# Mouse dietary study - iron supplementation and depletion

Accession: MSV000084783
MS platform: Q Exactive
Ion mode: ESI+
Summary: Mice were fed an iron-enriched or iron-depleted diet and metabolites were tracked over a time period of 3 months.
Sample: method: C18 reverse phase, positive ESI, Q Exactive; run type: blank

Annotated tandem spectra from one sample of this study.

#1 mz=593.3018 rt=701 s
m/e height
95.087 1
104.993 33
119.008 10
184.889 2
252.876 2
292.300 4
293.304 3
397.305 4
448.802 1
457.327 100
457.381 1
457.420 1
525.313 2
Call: Not annotated.

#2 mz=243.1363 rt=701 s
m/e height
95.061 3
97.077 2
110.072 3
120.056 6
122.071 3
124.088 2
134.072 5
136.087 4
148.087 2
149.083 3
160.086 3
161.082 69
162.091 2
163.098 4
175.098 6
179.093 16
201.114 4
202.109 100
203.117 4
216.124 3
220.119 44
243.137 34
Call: Composition C12H15N6+; not identified further. Another ion of the same compound would help confirm this. Confidence 0.95.
Assigned peaks: 120.056 C6H6N3+; 134.072 C7H8N3+; 136.087 C7H10N3+; 161.082 C8H9N4+ loss of C4H6N2; 163.098 C8H11N4+ loss of C4H4N2; 175.098 C9H11N4+ loss of C3H4N2; 201.114 C11H13N4+ loss of CH2N2; 202.109 C10H12N5+ loss of C2H3N; 243.137 precursor

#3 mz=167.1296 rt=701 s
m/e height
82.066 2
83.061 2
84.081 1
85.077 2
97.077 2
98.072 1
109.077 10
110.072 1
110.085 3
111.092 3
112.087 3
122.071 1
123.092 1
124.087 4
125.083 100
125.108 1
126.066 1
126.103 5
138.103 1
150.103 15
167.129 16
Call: C8H15N4+; most likely C8H14N4 as [M+H]+. No structure assigned. Confidence 0.89.
Assigned peaks: 109.077 C6H9N2+ loss of C2H6N2; 124.087 C6H10N3+ loss of C2H5N; 125.083 C5H9N4+ loss of C3H6; 126.103 C6H12N3+ loss of C2H3N; 150.103 C8H12N3+ loss of NH3; 167.129 precursor
